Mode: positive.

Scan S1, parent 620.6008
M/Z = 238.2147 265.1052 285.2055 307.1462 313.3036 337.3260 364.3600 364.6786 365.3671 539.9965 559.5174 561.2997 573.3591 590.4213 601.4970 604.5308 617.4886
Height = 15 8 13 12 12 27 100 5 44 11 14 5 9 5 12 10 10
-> Unknown. Eluted at 536 s.

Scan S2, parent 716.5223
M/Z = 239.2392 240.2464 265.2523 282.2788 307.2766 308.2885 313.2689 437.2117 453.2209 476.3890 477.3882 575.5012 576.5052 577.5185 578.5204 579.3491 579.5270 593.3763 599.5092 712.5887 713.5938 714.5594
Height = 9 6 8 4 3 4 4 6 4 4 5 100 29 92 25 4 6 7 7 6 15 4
ion = - - [C18H33O+] [C18H36NO+] - - - - - - - [C37H67O4+] - [C37H69O4+] - - - - - - - -
-> Lipid: PE 34:2 (C39H74NO8P, [M+H]+). Eluted at 541 s.

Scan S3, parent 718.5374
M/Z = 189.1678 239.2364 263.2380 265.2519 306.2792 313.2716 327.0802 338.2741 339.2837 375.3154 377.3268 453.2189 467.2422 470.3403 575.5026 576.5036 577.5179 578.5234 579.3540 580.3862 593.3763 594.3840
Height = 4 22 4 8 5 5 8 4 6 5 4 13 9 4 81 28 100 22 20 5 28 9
ion = - [C16H31O+] - [C18H33O+] [C20H36NO+] - - - - - [C21H45O5+] - - [C26H49NO4P+] [C37H67O4+] - [C37H69O4+] - - - - -
-> [M+H]+ of PE 34:1, C39H76NO8P (rule-based lipid annotation). Eluted at 561 s.

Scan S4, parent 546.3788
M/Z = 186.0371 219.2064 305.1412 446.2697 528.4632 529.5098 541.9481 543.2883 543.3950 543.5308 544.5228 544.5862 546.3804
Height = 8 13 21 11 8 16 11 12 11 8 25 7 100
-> No confident match or formula. Eluted at 648 s.

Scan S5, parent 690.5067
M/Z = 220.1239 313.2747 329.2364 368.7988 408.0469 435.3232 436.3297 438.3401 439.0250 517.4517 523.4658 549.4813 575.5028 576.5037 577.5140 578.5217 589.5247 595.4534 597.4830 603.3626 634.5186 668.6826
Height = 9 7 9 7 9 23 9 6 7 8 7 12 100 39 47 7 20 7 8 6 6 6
ion = - [C19H37O3+] - - - [C23H48O5P+] - - - - - - - - - - - - [C32H70O7P+ (C5H3NO lost)] - [C35H73NO6P+ (C2O2 lost)] -
-> Ion formula C37H73NO8P+; adduct and structure open. Class: Glycerophospholipids. (p = 0.93). Eluted at 726 s.

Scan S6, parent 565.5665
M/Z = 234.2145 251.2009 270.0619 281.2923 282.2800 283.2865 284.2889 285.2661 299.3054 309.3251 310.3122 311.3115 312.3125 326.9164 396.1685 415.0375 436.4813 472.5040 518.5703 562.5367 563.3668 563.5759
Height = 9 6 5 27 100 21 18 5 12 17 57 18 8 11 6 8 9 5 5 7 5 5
ion = - [C16H27O2+] - - [C18H36NO+] - - - [C18H39N2O+] [C20H41N2+] - - - - - - - - - - - -
-> C36H73N2O2+; most likely C36H72N2O2 as [M+H]+. No structure assigned. (p = 0.93). Eluted at 565 s.
Chance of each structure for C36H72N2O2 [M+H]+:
- N-[2-(hexadecanoylamino)ethyl]octadecanamide, CCCCCCCCCCCCCCCCCC(=O)NCCNC(=O)CCCCCCCCCCCCCCC (61%)
- something else (39%)

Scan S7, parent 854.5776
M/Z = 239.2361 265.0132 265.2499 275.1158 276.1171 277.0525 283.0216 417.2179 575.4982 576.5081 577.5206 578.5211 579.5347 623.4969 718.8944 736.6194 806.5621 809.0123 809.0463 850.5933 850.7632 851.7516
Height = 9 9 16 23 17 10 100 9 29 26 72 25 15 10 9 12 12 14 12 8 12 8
ion = [C16H31O+] - - [C15H17NO4+•] - - [C8H12O9P+] [C24H34O4P+] - [C37H68O4+•] - - [C37H71O4+] - - - - - - - - -
-> Level 4: C43H85NO13P+. Eluted at 505 s.

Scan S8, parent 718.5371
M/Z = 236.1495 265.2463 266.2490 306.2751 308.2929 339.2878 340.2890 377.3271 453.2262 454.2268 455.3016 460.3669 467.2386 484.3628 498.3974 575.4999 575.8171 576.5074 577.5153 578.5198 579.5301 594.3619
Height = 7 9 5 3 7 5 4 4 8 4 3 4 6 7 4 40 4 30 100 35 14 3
ion = [C10H22NO5+] - - - - [C21H39O3+] - - - - - - - - - - - - - - - -
-> Fragments are those of a phosphatidylethanolamine. Mass fits PE 34:1, C39H76NO8P, as [M+H]+. Eluted at 500 s.

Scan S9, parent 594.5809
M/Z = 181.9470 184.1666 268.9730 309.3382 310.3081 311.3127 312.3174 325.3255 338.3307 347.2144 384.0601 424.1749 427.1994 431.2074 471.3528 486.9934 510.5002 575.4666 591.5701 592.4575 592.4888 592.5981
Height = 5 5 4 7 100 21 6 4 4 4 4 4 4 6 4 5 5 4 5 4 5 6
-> No annotation. Eluted at 580 s.

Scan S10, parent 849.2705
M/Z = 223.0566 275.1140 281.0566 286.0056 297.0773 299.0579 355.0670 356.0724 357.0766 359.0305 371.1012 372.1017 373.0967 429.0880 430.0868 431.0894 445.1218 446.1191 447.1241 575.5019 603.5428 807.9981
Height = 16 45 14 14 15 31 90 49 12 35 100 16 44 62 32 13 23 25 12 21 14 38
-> Not annotated. Eluted at 578 s.

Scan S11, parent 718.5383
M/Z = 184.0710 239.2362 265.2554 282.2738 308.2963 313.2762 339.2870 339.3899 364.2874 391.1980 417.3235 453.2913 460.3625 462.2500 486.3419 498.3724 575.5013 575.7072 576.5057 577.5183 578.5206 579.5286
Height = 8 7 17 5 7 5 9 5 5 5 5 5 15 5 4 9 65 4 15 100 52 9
ion = - [C16H31O+] - - - - - - - - - - - - - [C28H53NO4P+] [C37H67O4+] - - [C37H69O4+] - -
-> Ion formula C39H77NO8P+; adduct and structure open. (p = 1.00). Eluted at 496 s.

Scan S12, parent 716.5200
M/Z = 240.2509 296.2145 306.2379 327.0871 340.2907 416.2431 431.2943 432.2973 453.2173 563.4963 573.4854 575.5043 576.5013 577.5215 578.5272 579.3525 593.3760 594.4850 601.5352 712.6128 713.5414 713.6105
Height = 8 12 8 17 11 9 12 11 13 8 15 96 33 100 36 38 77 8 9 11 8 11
ion = - - - - - - - - - - [C37H65O4+] [C37H67O4+] - - - - - [C32H69NO6P+] - - - -
-> Fragments are those of a phosphatidylethanolamine. Mass fits PE 34:2, C39H74NO8P, as [M+H]+. Eluted at 580 s.

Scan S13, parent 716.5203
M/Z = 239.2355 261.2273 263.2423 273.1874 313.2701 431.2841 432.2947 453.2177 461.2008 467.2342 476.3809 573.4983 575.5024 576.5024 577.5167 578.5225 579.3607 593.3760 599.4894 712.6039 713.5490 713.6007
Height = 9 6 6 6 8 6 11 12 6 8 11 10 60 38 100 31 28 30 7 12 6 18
ion = - - - - - - - - - - - [C34H70O4P+] [C37H67O4+] - [C37H69O4+] - - - - - - -
-> Fragments are those of a phosphatidylethanolamine. Mass fits PE 34:2, C39H74NO8P, as [M+H]+. Eluted at 574 s.

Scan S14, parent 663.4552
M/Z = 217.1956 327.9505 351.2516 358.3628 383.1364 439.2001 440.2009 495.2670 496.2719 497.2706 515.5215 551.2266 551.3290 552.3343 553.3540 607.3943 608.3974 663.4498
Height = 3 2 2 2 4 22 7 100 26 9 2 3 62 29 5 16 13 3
ion = - - - - - - - [C30H40O4P+] - - - - [C34H48O4P+] - - - [C38H57O4P+•] [precursor]
-> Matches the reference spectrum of Tris(2,4-di-tert-butylphenyl)phosphate. Formula C42H63O4P, ion [M+H]+, structure c1(C(C)(C)C)cc(C(C)(C)C)ccc1OP(=O)(Oc1ccc(C(C)(C)C)cc1C(C)(C)C)Oc1ccc(C(C)(C)C)cc1C(C)(C)C. Eluted at 682 s.

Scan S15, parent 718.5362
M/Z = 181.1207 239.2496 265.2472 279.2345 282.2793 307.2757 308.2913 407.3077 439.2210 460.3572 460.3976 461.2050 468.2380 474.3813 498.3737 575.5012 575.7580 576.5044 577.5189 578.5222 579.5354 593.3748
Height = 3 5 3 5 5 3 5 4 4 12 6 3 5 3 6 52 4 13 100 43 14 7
ion = - - - - [C18H36NO+] - - - - - [C26H54NO5+] - - - - [C37H67O4+] - - [C37H69O4+] - [C37H71O4+] -
-> [M+H]+ of PE 34:1, C39H76NO8P (rule-based lipid annotation). Eluted at 499 s.

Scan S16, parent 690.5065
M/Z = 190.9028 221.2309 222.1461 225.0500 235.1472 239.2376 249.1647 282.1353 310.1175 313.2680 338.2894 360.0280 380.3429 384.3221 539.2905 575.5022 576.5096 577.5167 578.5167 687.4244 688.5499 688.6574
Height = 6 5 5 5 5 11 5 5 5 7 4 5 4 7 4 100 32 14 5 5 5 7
ion = - - - - [C18H19+] [C16H31O+] [C19H21+] - - - - - - - - - [C33H71NO4P+] - - - - -
-> Ion formula C37H73NO8P+; adduct and structure open. Class: Glycerophospholipids. (p = 0.96). Eluted at 611 s.

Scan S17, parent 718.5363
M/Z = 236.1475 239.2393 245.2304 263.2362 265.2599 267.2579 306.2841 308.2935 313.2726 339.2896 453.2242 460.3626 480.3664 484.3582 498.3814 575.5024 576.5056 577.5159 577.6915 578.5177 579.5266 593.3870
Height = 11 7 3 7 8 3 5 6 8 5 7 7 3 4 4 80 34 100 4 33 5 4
ion = - - - [C18H31O+] - - - [C20H38NO+] [C19H37O3+] [C21H39O3+] - - - - - [C37H67O4+] - [C37H69O4+] - - - -
-> Fragments are those of a phosphatidylethanolamine. Mass fits PE 34:1, C39H76NO8P, as [M+H]+. Eluted at 529 s.

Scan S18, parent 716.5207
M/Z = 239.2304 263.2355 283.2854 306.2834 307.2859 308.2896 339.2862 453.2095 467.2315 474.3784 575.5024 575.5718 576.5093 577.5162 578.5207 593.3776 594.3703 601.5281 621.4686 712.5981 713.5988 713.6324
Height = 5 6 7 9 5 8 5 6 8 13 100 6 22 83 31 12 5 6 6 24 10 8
ion = - [C18H31O+] - - - - - - - - [C37H67O4+] - [C33H71NO4P+] [C37H69O4+] - - - - - - - -
-> [M+H]+ of PE 34:2, C39H74NO8P (rule-based lipid annotation). Eluted at 556 s.

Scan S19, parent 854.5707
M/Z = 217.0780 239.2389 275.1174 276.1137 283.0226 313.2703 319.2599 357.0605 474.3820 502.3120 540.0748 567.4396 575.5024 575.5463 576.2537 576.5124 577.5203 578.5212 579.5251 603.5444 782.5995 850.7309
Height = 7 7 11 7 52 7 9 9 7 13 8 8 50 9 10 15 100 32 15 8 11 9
ion = - - - - - - - - - [C22H49NO9P+] - [C30H64O7P+] [C37H67O4+] - - - [C37H69O4+] - - [C36H76O4P+] - -
-> PI 34:1, C43H81O13P, [M+NH4]+; phosphatidylinositol by its class-specific fragments. Eluted at 502 s.

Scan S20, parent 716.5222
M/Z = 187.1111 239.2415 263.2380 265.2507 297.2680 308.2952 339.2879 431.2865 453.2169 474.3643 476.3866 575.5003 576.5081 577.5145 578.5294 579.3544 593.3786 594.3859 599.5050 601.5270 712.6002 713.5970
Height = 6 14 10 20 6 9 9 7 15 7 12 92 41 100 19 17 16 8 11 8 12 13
ion = [C13H15O+] - - - - [C20H38NO+] [C21H39O3+] - - - [C26H55NO4P+] [C37H67O4+] [C37H68O4+•] - - - - - - - - -
-> phosphatidylethanolamine; PE 34:2; C39H74NO8P; [M+H]+. Eluted at 568 s.

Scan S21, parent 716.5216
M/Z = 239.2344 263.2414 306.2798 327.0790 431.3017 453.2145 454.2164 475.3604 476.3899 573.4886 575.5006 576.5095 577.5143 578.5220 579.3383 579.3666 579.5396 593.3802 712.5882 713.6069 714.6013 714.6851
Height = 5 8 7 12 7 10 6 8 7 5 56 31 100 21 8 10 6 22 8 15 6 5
ion = - - [C20H36NO+] - - - - - - [C37H65O4+] [C37H67O4+] [C33H71NO4P+] - - - - - - - - - -
-> Fragments are those of a phosphatidylethanolamine. Mass fits PE 34:2, C39H74NO8P, as [M+H]+. Eluted at 567 s.

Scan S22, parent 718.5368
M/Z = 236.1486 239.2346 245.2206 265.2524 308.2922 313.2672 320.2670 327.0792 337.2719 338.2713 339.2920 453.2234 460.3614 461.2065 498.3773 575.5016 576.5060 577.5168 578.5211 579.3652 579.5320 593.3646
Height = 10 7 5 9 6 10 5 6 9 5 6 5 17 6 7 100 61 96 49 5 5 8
ion = [C10H22NO5+] - - [C18H33O+] - - - - [C21H37O3+] - - - - - - [C37H67O4+] - [C37H69O4+] - - [C37H71O4+] -
-> PE 34:1, C39H76NO8P, [M+H]+; phosphatidylethanolamine by its class-specific fragments. Eluted at 530 s.

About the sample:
Mass spectrometer: maXis
Run type: standard
Method: C18 reversed phase, ESI, maXis Q-TOF
Data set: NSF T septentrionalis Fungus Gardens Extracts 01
